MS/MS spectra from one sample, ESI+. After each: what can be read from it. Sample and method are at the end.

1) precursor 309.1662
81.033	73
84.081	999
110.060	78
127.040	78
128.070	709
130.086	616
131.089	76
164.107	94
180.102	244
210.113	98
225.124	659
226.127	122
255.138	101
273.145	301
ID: [M+H]+ of C12H24N2O7. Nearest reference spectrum fructosyl-lysine, NC(CCCCNCC(=O)C(O)C(O)C(O)CO)C(=O)O; the fit is partial, so an isomer is as likely. Class: Organic acids and derivatives / Carboxylic acids and derivatives. tR 0.5 min.

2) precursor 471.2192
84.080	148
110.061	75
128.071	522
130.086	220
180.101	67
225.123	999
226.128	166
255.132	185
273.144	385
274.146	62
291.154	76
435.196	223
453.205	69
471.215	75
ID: Ion formula C18H35N2O12+; adduct and structure open. tR 0.5 min.

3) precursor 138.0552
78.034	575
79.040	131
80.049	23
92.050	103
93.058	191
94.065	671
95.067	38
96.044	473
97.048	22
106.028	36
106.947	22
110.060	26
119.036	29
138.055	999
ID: [M+H]+ of C7H7NO2. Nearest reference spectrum Homarine, C[n+]1ccccc1C(=O)[O-]; the fit is partial, so an isomer is as likely. tR 0.6 min.

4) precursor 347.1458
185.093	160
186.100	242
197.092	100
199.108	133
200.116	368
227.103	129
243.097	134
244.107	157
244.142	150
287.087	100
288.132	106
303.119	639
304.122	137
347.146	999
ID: [M+H]+ of C14H22N2O8. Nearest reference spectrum Porphyra-334, COC1=C(NC(C(=O)O)C(C)O)CC(O)(CO)CC1=NCC(=O)O; the fit is partial, so an isomer is as likely. tR 0.8 min.

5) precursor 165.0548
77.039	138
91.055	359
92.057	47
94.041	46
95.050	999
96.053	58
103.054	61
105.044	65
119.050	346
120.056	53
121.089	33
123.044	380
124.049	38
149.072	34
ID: Ion formula C9H9O3+; adduct and structure open. tR 0.8 min.

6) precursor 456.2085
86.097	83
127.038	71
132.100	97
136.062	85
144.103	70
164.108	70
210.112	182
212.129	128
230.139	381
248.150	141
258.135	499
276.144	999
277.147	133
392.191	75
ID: Likely formula C18H33NO12 ([M+H]+, ion C18H34NO12+). tR 0.9 min.
Ranked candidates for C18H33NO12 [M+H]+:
CC(C)CC(NCC1(O)OCC(O)C(OC2OC(CO)C(O)C(O)C2O)C1O)C(=O)O: 23%
CC(C)CC(NCC1(O)OC(CO)C(OC2OC(CO)C(O)C(O)C2O)C1O)C(=O)O: 13%
other: 64%

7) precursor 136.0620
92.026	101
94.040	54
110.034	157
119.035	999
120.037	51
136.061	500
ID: Ion formula C5H6N5+; adduct and structure open. Likely class: Imidazopyrimidines. tR 1.0 min.

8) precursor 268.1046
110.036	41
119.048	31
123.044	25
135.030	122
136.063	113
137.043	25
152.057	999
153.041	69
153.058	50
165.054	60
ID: [M+H]+, C10H13N5O4, N=c1nc(O)c2ncn(C3CC(O)C(CO)O3)c2[nH]1, 2'-Deoxyguanosine [level 2]. tR 1.0 min.

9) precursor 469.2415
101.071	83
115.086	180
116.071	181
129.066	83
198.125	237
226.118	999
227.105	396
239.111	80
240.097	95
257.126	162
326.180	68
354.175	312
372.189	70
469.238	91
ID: Likely formula C20H32N6O7 ([M+H]+, ion C20H33N6O7+). Likely class: Polypeptides. tR 1.1 min.
Ranked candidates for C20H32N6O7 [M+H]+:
NC(=O)CCC(NC(=O)C1CCCN1)C(=O)NC(CCC(N)=O)C(=O)N1CCCC1C(=O)O (in silico): 16%
other: 84%

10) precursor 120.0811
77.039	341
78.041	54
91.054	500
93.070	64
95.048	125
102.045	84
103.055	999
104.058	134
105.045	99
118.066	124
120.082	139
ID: Ion formula C8H10N+; adduct and structure open. tR 1.3 min.

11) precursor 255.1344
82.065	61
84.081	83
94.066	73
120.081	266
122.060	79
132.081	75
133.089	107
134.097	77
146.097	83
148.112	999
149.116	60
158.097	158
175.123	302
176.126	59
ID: Likely formula C12H18N2O4 ([M+H]+, ion C12H19N2O4+). tR 2.3 min.
Ranked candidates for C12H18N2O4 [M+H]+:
pyrraline, NC(CCCCn1c(C=O)ccc1CO)C(=O)O: 30%
other: 70%

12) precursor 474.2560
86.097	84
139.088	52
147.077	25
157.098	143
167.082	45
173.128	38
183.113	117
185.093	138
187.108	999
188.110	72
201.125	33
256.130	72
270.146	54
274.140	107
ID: Likely formula C20H35N5O8 ([M+H]+, ion C20H36N5O8+). Likely class: Polypeptides. tR 3.0 min.

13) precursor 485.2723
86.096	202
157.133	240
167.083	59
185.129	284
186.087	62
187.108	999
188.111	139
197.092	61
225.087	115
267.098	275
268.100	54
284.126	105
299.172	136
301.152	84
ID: Likely formula C21H36N6O7 ([M+H]+, ion C21H37N6O7+). Likely class: Polypeptides. tR 3.0 min.
Ranked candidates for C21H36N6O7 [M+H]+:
CCC(C)C(N)C(=O)NC(C)C(=O)NC(CC(N)=O)C(=O)N1CCCC1C(=O)NC(C)C(=O)O (in silico): 7%
CC(C)CC(N)C(=O)NC(C)C(=O)NC(CC(N)=O)C(=O)N1CCCC1C(=O)NC(C)C(=O)O (in silico): 6%
CCC(C)C(NC(=O)C(C)N)C(=O)NC(CC(N)=O)C(=O)N1CCCC1C(=O)NC(C)C(=O)O (in silico): 3%
other: 84%

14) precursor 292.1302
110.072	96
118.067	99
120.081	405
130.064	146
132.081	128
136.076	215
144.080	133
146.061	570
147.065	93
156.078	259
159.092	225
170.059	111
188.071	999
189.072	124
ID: Ion formula C14H18N3O4+; adduct and structure open. Likely class: Carboxylic acids and derivatives. tR 3.2 min.
Ranked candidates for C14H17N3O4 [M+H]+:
NC(CO)C(=O)NC(Cc1c[nH]c2ccccc12)C(=O)O: 30%
Trp-Ser, NC(Cc1c[nH]c2ccccc12)C(=O)NC(CO)C(=O)O: 3%
other: 67%

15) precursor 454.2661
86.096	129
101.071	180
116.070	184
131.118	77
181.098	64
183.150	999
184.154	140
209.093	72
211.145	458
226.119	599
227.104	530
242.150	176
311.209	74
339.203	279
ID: Likely formula C21H35N5O6 ([M+H]+, ion C21H36N5O6+). tR 3.3 min.

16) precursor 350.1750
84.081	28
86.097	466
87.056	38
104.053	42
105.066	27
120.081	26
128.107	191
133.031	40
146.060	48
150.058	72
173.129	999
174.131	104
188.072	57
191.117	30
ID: Likely formula C14H27N3O5S ([M+H]+, ion C14H28N3O5S+). Likely class: Carboxylic acids and derivatives. tR 3.4 min.
Ranked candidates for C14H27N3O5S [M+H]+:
Ser-Ile-Met, CCC(C)C(NC(=O)C(N)CO)C(=O)NC(CCSC)C(=O)O: 11%
Ser-Leu-Met, CSCCC(NC(=O)C(CC(C)C)NC(=O)C(N)CO)C(=O)O: 6%
other: 83%

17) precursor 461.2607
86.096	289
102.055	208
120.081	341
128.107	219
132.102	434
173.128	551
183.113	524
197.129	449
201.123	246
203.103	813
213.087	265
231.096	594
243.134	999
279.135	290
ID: Likely formula C20H36N4O8 ([M+H]+, ion C20H37N4O8+). tR 3.5 min.
Ranked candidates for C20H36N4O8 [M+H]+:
CC(C)CC(NC(=O)C(CCC(=O)O)NC(=O)C(NC(=O)C(N)C(C)C)C(C)O)C(=O)O (in silico): 9%
CCC(C)C(NC(=O)C(CCC(=O)O)NC(=O)C(NC(=O)C(N)C(C)C)C(C)O)C(=O)O (in silico): 6%
other: 85%

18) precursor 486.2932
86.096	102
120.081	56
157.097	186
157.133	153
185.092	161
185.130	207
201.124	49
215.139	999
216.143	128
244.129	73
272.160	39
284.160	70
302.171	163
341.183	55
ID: Likely formula C22H39N5O7 ([M+H]+, ion C22H40N5O7+). Likely class: Polypeptides. tR 3.5 min.
Ranked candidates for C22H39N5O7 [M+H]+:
CC(C)CC(N)C(=O)NC(C)C(=O)NC(CO)C(=O)N1CCCC1C(=O)NC(C(=O)O)C(C)C (in silico): 9%
CC(C)CC(NC(=O)C(C)N)C(=O)NC(CO)C(=O)N1CCCC1C(=O)NC(C(=O)O)C(C)C (in silico): 3%
other: 88%

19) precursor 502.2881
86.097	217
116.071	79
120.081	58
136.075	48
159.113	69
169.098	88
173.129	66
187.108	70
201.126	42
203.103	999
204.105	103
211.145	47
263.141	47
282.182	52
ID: Ion formula C22H40N5O8+; adduct and structure open. This ion alone may not settle the call. tR 3.6 min.

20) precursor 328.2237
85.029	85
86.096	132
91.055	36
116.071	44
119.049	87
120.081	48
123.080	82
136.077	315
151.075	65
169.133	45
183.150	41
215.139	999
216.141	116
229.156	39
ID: Likely formula C16H29N3O4 ([M+H]+, ion C16H30N3O4+). tR 3.6 min.

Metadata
Sample origin: Kyphosus
Mass spectrometer: maXis
Study design: Untargeted LC-MS/MS of digesta from gut subsections of Kyphosus fish (stomach, midgut, hindgut, pyloric caeca) to describe how gut metabolomes change along the gastrointestinal tract. The design is observational, with five fish sampled at several gut positions, paired with 16S microbiota profiling.
Run details: method: polar C18, ESI positive, DDA, maXis HD; material: gut digesta; gut section: midgut 2; extract: 50% MeOH/H2O
Dataset: Fishgut Samples from Kona June 2019
Keywords: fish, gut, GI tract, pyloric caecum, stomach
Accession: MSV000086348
